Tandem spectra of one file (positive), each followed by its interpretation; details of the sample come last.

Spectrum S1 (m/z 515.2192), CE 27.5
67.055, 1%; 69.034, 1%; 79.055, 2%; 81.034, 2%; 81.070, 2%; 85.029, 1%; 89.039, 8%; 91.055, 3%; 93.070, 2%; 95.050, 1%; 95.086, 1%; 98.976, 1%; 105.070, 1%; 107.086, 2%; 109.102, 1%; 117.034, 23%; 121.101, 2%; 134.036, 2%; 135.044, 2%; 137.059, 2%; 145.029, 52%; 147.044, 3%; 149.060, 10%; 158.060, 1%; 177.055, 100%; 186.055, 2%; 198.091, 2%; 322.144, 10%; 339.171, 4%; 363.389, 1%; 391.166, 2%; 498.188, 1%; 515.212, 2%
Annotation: Not annotated.

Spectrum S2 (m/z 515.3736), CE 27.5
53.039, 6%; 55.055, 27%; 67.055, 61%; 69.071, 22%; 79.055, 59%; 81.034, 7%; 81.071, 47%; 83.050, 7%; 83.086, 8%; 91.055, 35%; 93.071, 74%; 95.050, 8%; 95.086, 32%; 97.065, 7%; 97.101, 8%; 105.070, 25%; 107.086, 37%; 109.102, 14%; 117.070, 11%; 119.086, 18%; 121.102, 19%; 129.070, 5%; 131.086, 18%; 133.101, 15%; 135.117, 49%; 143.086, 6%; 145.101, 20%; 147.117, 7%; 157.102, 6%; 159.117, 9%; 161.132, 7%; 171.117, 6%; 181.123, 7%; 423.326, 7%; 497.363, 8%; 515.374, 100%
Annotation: Composition C32H51O5+; not identified further.
Peak assignments: 53.039 C4H5+; 55.055 C4H7+; 67.055 C5H7+; 69.071 C5H9+; 79.055 C6H7+; 81.034 C5H5O+; 81.071 C6H9+; 83.050 C5H7O+; 83.086 C6H11+; 91.055 C7H7+; 93.071 C7H9+; 95.050 C6H7O+; 95.086 C7H11+; 97.065 C6H9O+; 97.101 C7H13+; 105.070 C8H9+; 107.086 C8H11+; 109.102 C8H13+; 117.070 C9H9+; 119.086 C9H11+; 121.102 C9H13+; 129.070 C10H9+; 131.086 C10H11+; 133.101 C10H13+; 135.117 C10H15+; 143.086 C11H11+; 145.101 C11H13+; 147.117 C11H15+; 157.102 C12H13+; 159.117 C12H15+; 161.132 C12H17+; 171.117 C13H15+; 181.123 C11H17O2+; 423.326 C29H43O2+; 497.363 C32H49O4+; 515.374 C32H51O5+ precursor

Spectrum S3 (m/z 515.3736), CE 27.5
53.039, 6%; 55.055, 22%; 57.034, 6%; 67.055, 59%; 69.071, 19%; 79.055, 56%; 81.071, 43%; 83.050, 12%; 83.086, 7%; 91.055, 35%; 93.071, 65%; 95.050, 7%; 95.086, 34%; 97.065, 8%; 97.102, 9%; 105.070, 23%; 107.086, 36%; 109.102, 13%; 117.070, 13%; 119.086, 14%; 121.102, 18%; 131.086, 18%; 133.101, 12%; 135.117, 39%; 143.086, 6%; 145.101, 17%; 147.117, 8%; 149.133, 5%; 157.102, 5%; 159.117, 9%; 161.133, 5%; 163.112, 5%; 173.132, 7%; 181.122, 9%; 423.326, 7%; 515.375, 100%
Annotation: Composition C32H51O5+; not identified further.
Peak assignments: 53.039 C4H5+; 55.055 C4H7+; 57.034 C3H5O+; 67.055 C5H7+; 69.071 C5H9+; 79.055 C6H7+; 81.071 C6H9+; 83.050 C5H7O+; 83.086 C6H11+; 91.055 C7H7+; 93.071 C7H9+; 95.050 C6H7O+; 95.086 C7H11+; 97.065 C6H9O+; 97.102 C7H13+; 105.070 C8H9+; 107.086 C8H11+; 109.102 C8H13+; 117.070 C9H9+; 119.086 C9H11+; 121.102 C9H13+; 131.086 C10H11+; 133.101 C10H13+; 135.117 C10H15+; 143.086 C11H11+; 145.101 C11H13+; 147.117 C11H15+; 149.133 C11H17+; 157.102 C12H13+; 159.117 C12H15+; 161.133 C12H17+; 163.112 C11H15O+; 173.132 C13H17+; 181.122 C11H17O2+; 423.326 C29H43O2+; 515.375 C32H51O5+ precursor

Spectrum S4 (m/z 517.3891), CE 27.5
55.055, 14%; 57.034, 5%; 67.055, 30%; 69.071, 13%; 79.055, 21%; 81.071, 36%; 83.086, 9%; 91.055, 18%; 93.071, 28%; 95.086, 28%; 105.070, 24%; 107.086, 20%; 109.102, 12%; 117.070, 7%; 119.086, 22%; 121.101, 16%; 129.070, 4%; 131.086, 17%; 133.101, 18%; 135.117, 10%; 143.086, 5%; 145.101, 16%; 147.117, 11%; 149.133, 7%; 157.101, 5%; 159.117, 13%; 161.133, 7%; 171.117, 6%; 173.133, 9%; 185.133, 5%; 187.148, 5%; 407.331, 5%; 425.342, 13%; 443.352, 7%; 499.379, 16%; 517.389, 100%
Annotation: Composition C32H53O5+; not identified further.
Peak assignments: 55.055 C4H7+; 57.034 C3H5O+; 67.055 C5H7+; 69.071 C5H9+; 79.055 C6H7+; 81.071 C6H9+; 83.086 C6H11+; 91.055 C7H7+; 93.071 C7H9+; 95.086 C7H11+; 105.070 C8H9+; 107.086 C8H11+; 109.102 C8H13+; 117.070 C9H9+; 119.086 C9H11+; 121.101 C9H13+; 129.070 C10H9+; 131.086 C10H11+; 133.101 C10H13+; 135.117 C10H15+; 143.086 C11H11+; 145.101 C11H13+; 147.117 C11H15+; 149.133 C11H17+; 157.101 C12H13+; 159.117 C12H15+; 161.133 C12H17+; 171.117 C13H15+; 173.133 C13H17+; 185.133 C14H17+; 187.148 C14H19+; 407.331 C29H43O+; 425.342 C29H45O2+; 443.352 C29H47O3+; 499.379 C32H51O4+; 517.389 C32H53O5+ precursor

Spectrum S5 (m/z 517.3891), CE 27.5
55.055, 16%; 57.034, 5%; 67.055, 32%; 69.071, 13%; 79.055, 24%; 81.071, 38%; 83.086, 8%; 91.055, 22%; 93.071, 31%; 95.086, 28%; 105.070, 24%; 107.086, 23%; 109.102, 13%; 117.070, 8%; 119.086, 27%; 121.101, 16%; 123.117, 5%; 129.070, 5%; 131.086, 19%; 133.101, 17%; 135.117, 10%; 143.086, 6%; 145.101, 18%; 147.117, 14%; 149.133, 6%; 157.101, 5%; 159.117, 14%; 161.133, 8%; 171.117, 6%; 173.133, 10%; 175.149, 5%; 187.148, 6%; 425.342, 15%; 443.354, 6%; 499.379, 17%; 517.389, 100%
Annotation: Composition C32H53O5+; not identified further.
Peak assignments: 55.055 C4H7+; 57.034 C3H5O+; 67.055 C5H7+; 69.071 C5H9+; 79.055 C6H7+; 81.071 C6H9+; 83.086 C6H11+; 91.055 C7H7+; 93.071 C7H9+; 95.086 C7H11+; 105.070 C8H9+; 107.086 C8H11+; 109.102 C8H13+; 117.070 C9H9+; 119.086 C9H11+; 121.101 C9H13+; 123.117 C9H15+; 129.070 C10H9+; 131.086 C10H11+; 133.101 C10H13+; 135.117 C10H15+; 143.086 C11H11+; 145.101 C11H13+; 147.117 C11H15+; 149.133 C11H17+; 157.101 C12H13+; 159.117 C12H15+; 161.133 C12H17+; 171.117 C13H15+; 173.133 C13H17+; 175.149 C13H19+; 187.148 C14H19+; 425.342 C29H45O2+; 443.354 C29H47O3+; 499.379 C32H51O4+; 517.389 C32H53O5+ precursor

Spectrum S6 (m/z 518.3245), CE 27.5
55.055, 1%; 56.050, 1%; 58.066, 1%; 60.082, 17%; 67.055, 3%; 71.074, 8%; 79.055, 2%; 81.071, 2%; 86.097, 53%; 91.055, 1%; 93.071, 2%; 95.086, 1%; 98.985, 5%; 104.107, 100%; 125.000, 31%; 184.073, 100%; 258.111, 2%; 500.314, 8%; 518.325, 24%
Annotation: LPC 18:3, C26H48NO7P, [M+H]+; lysophosphatidylcholine by its class-specific fragments.
Peak assignments: 60.082 C3H10N+; 86.097 C5H12N+; 98.985 H4O4P+; 104.107 C5H14NO+; 125.000 C2H6O4P+; 184.073 C5H15NO4P+; 500.314 C26H47NO6P+; 518.325 C26H49NO7P+ precursor

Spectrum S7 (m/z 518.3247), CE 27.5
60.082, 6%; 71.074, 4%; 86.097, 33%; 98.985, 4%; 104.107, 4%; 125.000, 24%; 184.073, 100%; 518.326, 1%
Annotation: lysophosphatidylcholine; LPC 18:3; C26H48NO7P; [M+H]+.
Peak assignments: 60.082 C3H10N+; 86.097 C5H12N+; 125.000 C2H6O4P+; 184.073 C5H15NO4P+; 518.326 C26H49NO7P+ precursor

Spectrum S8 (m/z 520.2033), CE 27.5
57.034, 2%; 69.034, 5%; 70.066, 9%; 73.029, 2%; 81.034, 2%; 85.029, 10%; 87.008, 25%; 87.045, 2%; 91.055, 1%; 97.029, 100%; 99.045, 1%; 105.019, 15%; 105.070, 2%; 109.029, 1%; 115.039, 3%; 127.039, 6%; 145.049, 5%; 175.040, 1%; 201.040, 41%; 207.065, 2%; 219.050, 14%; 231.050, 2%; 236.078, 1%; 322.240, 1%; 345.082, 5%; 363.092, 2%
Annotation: C22H34NO13+; most likely C22H30O13 as [M+NH4]+. No structure assigned.
Peak assignments: 69.034 C4H5O+; 85.029 C4H5O2+; 87.008 C3H3O3+; 97.029 C5H5O2+; 105.019 C3H5O4+; 127.039 C6H7O3+; 145.049 C6H9O4+; 201.040 C8H9O6+; 219.050 C8H11O7+; 345.082 C14H17O10+

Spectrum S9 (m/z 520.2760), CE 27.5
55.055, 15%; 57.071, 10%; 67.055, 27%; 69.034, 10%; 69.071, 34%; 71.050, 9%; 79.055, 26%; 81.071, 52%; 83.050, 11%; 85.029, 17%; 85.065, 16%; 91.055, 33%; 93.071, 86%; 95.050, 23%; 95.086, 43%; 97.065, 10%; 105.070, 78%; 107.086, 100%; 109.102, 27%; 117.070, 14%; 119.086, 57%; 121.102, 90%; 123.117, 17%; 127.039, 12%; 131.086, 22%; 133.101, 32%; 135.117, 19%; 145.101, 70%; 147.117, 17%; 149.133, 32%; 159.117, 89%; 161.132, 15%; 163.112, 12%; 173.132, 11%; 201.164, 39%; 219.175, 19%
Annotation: C24H42NO11+; most likely C24H38O11 as [M+NH4]+. No structure assigned.
Peak assignments: 55.055 C4H7+; 57.071 C4H9+; 67.055 C5H7+; 69.034 C4H5O+; 69.071 C5H9+; 71.050 C4H7O+; 79.055 C6H7+; 81.071 C6H9+; 83.050 C5H7O+; 85.029 C4H5O2+; 85.065 C5H9O+; 91.055 C7H7+; 93.071 C7H9+; 95.050 C6H7O+; 95.086 C7H11+; 97.065 C6H9O+; 105.070 C8H9+; 107.086 C8H11+; 109.102 C8H13+; 117.070 C9H9+; 119.086 C9H11+; 121.102 C9H13+; 123.117 C9H15+; 127.039 C6H7O3+; 131.086 C10H11+; 133.101 C10H13+; 135.117 C10H15+; 145.101 C11H13+; 147.117 C11H15+; 149.133 C11H17+; 159.117 C12H15+; 161.132 C12H17+; 163.112 C11H15O+; 173.132 C13H17+; 201.164 C15H21+; 219.175 C15H23O+

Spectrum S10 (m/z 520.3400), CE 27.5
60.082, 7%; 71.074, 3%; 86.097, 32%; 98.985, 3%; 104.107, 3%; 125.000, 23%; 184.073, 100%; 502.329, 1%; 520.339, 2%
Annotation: LPC 18:2, C26H50NO7P, [M+H]+; lysophosphatidylcholine by its class-specific fragments.
Peak assignments: 60.082 C3H10N+; 86.097 C5H12N+; 125.000 C2H6O4P+; 184.073 C5H15NO4P+; 520.339 C26H51NO7P+ precursor

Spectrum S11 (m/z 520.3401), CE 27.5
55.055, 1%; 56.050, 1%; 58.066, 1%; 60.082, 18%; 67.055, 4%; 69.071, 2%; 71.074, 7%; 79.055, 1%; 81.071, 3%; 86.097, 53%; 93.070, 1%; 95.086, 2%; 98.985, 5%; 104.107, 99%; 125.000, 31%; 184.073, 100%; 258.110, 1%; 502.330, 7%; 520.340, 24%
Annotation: Fragments are those of a lysophosphatidylcholine. Mass fits LPC 18:2, C26H50NO7P, as [M+H]+.
Peak assignments: 60.082 C3H10N+; 86.097 C5H12N+; 98.985 H4O4P+; 104.107 C5H14NO+; 125.000 C2H6O4P+; 184.073 C5H15NO4P+; 502.330 C26H49NO6P+; 520.340 C26H51NO7P+ precursor

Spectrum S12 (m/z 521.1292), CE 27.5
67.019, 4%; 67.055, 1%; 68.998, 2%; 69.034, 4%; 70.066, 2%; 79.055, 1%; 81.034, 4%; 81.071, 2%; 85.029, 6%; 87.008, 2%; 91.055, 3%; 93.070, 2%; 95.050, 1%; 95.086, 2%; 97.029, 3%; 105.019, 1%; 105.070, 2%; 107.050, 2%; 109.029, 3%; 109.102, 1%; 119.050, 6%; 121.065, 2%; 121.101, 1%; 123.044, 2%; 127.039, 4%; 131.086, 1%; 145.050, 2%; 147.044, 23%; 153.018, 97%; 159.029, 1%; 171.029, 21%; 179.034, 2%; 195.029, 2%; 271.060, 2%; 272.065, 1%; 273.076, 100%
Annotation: Composition C24H25O13+; not identified further.
Peak assignments: 67.019 C4H3O+; 85.029 C4H5O2+; 119.050 C8H7O+; 147.044 C9H7O2+; 153.018 C7H5O4+; 171.029 C7H7O5+; 273.076 C15H13O5+

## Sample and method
Study organism: Phyllostachys edulis
Mass spectrometer: Q Exactive
Study: Reference metabolome of Phyllostachys edulis, several tissues, redundant spectra removed
